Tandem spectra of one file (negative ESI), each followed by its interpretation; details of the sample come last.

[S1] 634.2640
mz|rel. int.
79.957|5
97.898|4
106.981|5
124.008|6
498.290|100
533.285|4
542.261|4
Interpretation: No confident match or formula. It comes off at 648 s. CE 40.

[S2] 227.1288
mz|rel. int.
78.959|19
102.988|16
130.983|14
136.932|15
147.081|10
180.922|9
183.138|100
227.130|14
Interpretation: Likely formula C12H20O4 ([M-H]-, ion C12H19O4-). It comes off at 649 s. CE 40.
Assigned peaks: 227.130 = C12H19O4- precursor | 183.138 = C11H19O2- | 147.081 = C10H11O-

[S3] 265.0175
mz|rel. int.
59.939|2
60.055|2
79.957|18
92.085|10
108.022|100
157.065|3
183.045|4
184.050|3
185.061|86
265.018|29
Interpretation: Likely formula C12H10O5S ([M-H]-, ion C12H9O5S-). It comes off at 649 s. CE 40.
Assigned peaks: 265.018 = C12H9O5S- precursor | 185.061 = C12H9O2- | 183.045 = C12H7O2- | 108.022 = C6H4O2-•

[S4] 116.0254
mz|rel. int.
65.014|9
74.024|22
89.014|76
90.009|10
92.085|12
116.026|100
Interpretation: Likely formula C6H3N3 ([M-H]-, ion C6H2N3-). It comes off at 651 s. CE 40.
Possible structures for C6H3N3 [M-H]- (probability): prop-1-ene-1,1,3-tricarbonitrile, N#CCC=C(C#N)C#N: 0.10 | 1H-pyrrole-3,4-dicarbonitrile, N#Cc1c[nH]cc1C#N: 0.04 | 1H-pyrrole-2,3-dicarbonitrile, N#Cc1cc[nH]c1C#N: 0.03 | something else: 0.83
Assigned peaks: 116.026 = C6H2N3- precursor | 90.009 = C4N3-

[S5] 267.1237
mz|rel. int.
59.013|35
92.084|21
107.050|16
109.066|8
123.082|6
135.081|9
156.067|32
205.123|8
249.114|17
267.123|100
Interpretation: Composition C14H19O5-; not identified further. It comes off at 653 s. CE 40.
Assigned peaks: 267.123 = C14H19O5- precursor | 249.114 = C14H17O4- | 205.123 = C13H17O2- | 135.081 = C9H11O- | 123.082 = C8H11O- | 109.066 = C7H9O- | 107.050 = C7H7O- | 59.013 = C2H3O2-

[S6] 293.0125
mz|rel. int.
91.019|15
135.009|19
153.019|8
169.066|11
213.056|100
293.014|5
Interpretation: Likely formula C13H10O6S ([M-H]-, ion C13H9O6S-). It comes off at 655 s. CE 40.
Possible structures for C13H10O6S [M-H]- (probability): O=C(c1ccccc1)c1ccc(OS(=O)(=O)O)cc1O (in silico): 0.10 | O=C(c1ccccc1)c1ccc(O)cc1OS(=O)(=O)O (in silico): 0.04 | something else: 0.86
Assigned peaks: 293.014 = C13H9O6S- precursor | 213.056 = C13H9O3- | 169.066 = C12H9O- | 153.019 = C7H5O4-

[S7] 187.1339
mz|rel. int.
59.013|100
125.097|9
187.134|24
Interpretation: Composition C10H19O3-; not identified further. It comes off at 655 s. CE 40.
Assigned peaks: 187.134 = C10H19O3- precursor | 125.097 = C8H13O- | 59.013 = C2H3O2-

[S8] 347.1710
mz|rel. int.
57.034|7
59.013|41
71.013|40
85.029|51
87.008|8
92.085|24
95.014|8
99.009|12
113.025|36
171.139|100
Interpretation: Likely formula C16H28O8 ([M-H]-, ion C16H27O8-). It comes off at 657 s. CE 40.
Possible structures for C16H28O8 [M-H]- (probability): 6-decanoyloxy-3,4,5-trihydroxyoxane-2-carboxylic acid, CCCCCCCCCC(=O)OC1OC(C(=O)O)C(O)C(O)C1O (in silico): 0.11 | something else: 0.89
Assigned peaks: 171.139 = C10H19O2- | 113.025 = C5H5O3- | 99.009 = C4H3O3- | 95.014 = C5H3O2- | 87.008 = C3H3O3- | 85.029 = C4H5O2- | 71.013 = C3H3O2- | 59.013 = C2H3O2- | 57.034 = C3H5O-

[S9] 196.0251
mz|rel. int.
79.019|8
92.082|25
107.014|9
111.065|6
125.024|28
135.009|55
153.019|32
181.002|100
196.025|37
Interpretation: Likely formula C8H7NO5 ([M-H]-, ion C8H6NO5-). It comes off at 662 s. CE 40.
Possible structures for C8H7NO5 [M-H]- (probability): 5-Nitrovanillin, COc1cc(C=O)cc([N+](=O)[O-])c1O: 0.57 | something else: 0.43
Assigned peaks: 196.025 = C8H6NO5- precursor | 153.019 = C7H5O4- | 125.024 = C6H5O3- | 79.019 = C5H3O-

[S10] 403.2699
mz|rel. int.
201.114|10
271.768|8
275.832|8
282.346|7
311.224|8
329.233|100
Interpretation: Composition C21H39O7-; not identified further. It comes off at 665 s. CE 40.
Assigned peaks: 329.233 = C18H33O5- | 201.114 = C10H17O4-

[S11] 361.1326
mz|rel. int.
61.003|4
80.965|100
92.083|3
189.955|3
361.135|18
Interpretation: [M-H]- of C16H26O7S: Dicyclohexyl sulfosuccinate, O=C(CC(C(=O)OC1CCCCC1)S(=O)(=O)O)OC1CCCCC1. It comes off at 668 s. CE 40.
Possible structures for C16H26O7S [M-H]- (probability): Dicyclohexyl sulfosuccinate, O=C(CC(C(=O)OC1CCCCC1)S(=O)(=O)O)OC1CCCCC1: 0.90 | something else: 0.10
Assigned peaks: 361.135 = C16H25O7S- precursor | 80.965 = HO3S-

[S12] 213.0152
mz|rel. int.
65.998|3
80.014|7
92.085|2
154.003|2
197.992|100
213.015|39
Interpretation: Likely formula C7H6N2O6 ([M-H]-, ion C7H5N2O6-). It comes off at 671 s. CE 40.
Assigned peaks: 213.015 = C7H5N2O6- precursor | 80.014 = C4H2NO-

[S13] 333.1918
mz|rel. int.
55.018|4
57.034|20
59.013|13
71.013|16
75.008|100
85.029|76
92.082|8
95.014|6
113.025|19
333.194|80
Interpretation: Likely formula C16H30O7 ([M-H]-, ion C16H29O7-). It comes off at 672 s. CE 40.
Assigned peaks: 333.194 = C16H29O7- precursor | 113.025 = C5H5O3- | 95.014 = C5H3O2- | 85.029 = C4H5O2- | 75.008 = C2H3O3- | 71.013 = C3H3O2- | 59.013 = C2H3O2- | 57.034 = C3H5O- | 55.018 = C3H3O-

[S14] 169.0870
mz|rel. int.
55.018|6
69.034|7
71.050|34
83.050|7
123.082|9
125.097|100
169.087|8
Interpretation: Composition C9H13O3-; not identified further. Another ion of the same compound would help confirm this. It comes off at 673 s. CE 40.
Assigned peaks: 169.087 = C9H13O3- precursor | 125.097 = C8H13O- | 123.082 = C8H11O- | 83.050 = C5H7O- | 71.050 = C4H7O- | 69.034 = C4H5O- | 55.018 = C3H3O-

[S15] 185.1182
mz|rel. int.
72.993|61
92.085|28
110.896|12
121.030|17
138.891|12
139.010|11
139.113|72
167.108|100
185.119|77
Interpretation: Composition C10H17O3-; not identified further. It comes off at 673 s. CE 40.
Assigned peaks: 185.119 = C10H17O3- precursor | 167.108 = C10H15O2- | 139.113 = C9H15O- | 72.993 = C2HO3-

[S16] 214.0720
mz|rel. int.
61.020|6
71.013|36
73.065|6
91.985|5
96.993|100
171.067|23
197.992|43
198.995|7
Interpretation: Likely formula C9H13NO5 ([M-H]-, ion C9H12NO5-). It comes off at 679 s. CE 40.
Possible structures for C9H13NO5 [M-H]- (probability): tert-butyl 2-[(4S)-2,5-dioxo-1,3-oxazolidin-4-yl]acetate, CC(C)(C)OC(=O)CC1NC(=O)OC1=O: 0.48 | CCCCOC(=O)CC1NC(=O)OC1=O (in silico): 0.06 | CC(C)(C)OC(=O)CC(N=C=O)C(=O)O: 0.05 | something else: 0.41
Assigned peaks: 171.067 = C8H11O4- | 96.993 = C4HO3- | 73.065 = C4H9O- | 71.013 = C3H3O2-

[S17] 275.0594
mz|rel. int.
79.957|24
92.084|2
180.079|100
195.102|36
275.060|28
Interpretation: Likely formula C11H16O6S ([M-H]-, ion C11H15O6S-). Class: Organic sulfuric acids and derivatives. It comes off at 679 s. CE 40.
Assigned peaks: 275.060 = C11H15O6S- precursor | 195.102 = C11H15O3- | 180.079 = C10H12O3-•

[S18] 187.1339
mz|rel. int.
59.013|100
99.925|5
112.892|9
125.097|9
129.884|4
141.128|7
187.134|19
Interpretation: Composition C10H19O3-; not identified further. It comes off at 680 s. CE 40.
Assigned peaks: 187.134 = C10H19O3- precursor | 141.128 = C9H17O- | 125.097 = C8H13O- | 59.013 = C2H3O2-

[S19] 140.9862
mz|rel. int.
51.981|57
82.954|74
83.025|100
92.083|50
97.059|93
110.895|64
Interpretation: Unknown. It comes off at 683 s. CE 40.

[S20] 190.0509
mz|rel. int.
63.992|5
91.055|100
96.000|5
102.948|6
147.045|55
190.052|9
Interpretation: Composition C10H8NO3-; not identified further. It comes off at 687 s. CE 40.
Assigned peaks: 190.052 = C10H8NO3- precursor | 147.045 = C9H7O2- | 91.055 = C7H7-

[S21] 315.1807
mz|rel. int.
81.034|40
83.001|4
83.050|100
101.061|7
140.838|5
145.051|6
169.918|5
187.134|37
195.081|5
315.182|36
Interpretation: Likely formula C16H28O6 ([M-H]-, ion C16H27O6-). Class: Fatty Acyls. It comes off at 687 s. CE 40.
Possible structures for C16H28O6 [M-H]- (probability): O=C(O)CCCCCCCCCOC(=O)CCCCC(=O)O (in silico): 0.16 | something else: 0.84
Assigned peaks: 315.182 = C16H27O6- precursor | 187.134 = C10H19O3- | 145.051 = C6H9O4- | 101.061 = C5H9O2- | 83.050 = C5H7O- | 81.034 = C5H5O-

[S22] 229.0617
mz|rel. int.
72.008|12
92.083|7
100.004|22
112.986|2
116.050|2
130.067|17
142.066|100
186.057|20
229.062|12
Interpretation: Likely formula C12H10N2O3 ([M-H]-, ion C12H9N2O3-). It comes off at 690 s. CE 40.
Possible structures for C12H10N2O3 [M-H]- (probability): 3-(1H-indol-3-yl)-2-isocyanatopropanoic acid, O=C=NC(Cc1c[nH]c2ccccc12)C(=O)O: 0.48 | O=c1[nH]c(Cc2c[nH]c3ccccc23)c(O)o1 (in silico): 0.03 | 5-hydroxy-4-(1H-indol-2-ylmethyl)-3H-1,3-oxazol-2-one, O=c1[nH]c(Cc2cc3ccccc3[nH]2)c(O)o1: 0.03 | something else: 0.46
Assigned peaks: 229.062 = C12H9N2O3- precursor | 186.057 = C11H8NO2- | 142.066 = C10H8N- | 130.067 = C9H8N- | 100.004 = C3H2NO3- | 72.008 = C2H2NO2-

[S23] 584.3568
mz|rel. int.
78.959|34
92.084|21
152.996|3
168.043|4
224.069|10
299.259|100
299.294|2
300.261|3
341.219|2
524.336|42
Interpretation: Composition C27H55NO10P-; not identified further. It comes off at 700 s. CE 40.
Assigned peaks: 524.336 = C25H51NO8P- | 299.259 = C18H35O3- | 224.069 = C7H15NO5P- | 78.959 = O3P-

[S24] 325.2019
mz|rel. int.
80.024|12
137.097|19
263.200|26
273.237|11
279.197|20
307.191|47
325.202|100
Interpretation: Composition C18H29O5-; not identified further. It comes off at 710 s. CE 40.
Assigned peaks: 325.202 = C18H29O5- precursor | 307.191 = C18H27O4- | 279.197 = C17H27O3- | 137.097 = C9H13O-

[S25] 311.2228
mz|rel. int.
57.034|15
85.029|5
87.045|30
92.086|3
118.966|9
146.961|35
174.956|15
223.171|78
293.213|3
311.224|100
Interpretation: Composition C18H31O4-; not identified further. Class: Fatty Acyls. It comes off at 712 s. CE 40.
Assigned peaks: 311.224 = C18H31O4- precursor | 293.213 = C18H29O3- | 223.171 = C14H23O2- | 87.045 = C4H7O2- | 85.029 = C4H5O2- | 57.034 = C3H5O-

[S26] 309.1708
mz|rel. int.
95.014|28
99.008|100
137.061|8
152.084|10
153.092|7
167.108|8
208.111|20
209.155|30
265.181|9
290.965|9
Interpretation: Composition C17H25O5-; not identified further. It comes off at 722 s. CE 40.
Assigned peaks: 265.181 = C16H25O3- | 209.155 = C13H21O2- | 208.111 = C12H16O3-• | 167.108 = C10H15O2- | 153.092 = C9H13O2- | 152.084 = C9H12O2-• | 137.061 = C8H9O2- | 99.008 = C4H3O3- | 95.014 = C5H3O2-

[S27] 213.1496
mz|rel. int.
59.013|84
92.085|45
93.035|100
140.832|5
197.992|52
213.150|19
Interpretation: Composition C12H21O3-; not identified further. It comes off at 723 s. CE 40.
Assigned peaks: 213.150 = C12H21O3- precursor | 93.035 = C6H5O- | 59.013 = C2H3O2-

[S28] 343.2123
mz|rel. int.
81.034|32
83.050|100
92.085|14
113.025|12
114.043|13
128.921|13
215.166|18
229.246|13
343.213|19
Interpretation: Likely formula C18H32O6 ([M-H]-, ion C18H31O6-). It comes off at 740 s. CE 40.
Possible structures for C18H32O6 [M-H]- (probability): O=C(O)CCCCCCCCCCCOC(=O)CCCCC(=O)O (in silico): 0.16 | something else: 0.84
Assigned peaks: 343.213 = C18H31O6- precursor | 215.166 = C12H23O3- | 113.025 = C5H5O3- | 83.050 = C5H7O- | 81.034 = C5H5O-

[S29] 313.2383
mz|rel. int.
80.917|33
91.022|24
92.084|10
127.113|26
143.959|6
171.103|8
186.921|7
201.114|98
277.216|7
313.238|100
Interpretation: Likely formula C18H34O4 ([M-H]-, ion C18H33O4-). It comes off at 747 s. CE 40.
Assigned peaks: 313.238 = C18H33O4- precursor | 201.114 = C10H17O4- | 171.103 = C9H15O3- | 127.113 = C8H15O-

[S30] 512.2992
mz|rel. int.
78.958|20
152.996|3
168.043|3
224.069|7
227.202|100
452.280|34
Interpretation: lysophosphatidylcholine; LPC 14:0; C22H46NO7P; [M+HCOO]-. It comes off at 754 s. CE 40.
Assigned peaks: 227.202 = C14H27O2- | 224.069 = C7H15NO5P- | 78.958 = O3P-

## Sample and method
Species: Canis lupus familiaris
Instrument: Thermo Q Exactive Orbitrap
Run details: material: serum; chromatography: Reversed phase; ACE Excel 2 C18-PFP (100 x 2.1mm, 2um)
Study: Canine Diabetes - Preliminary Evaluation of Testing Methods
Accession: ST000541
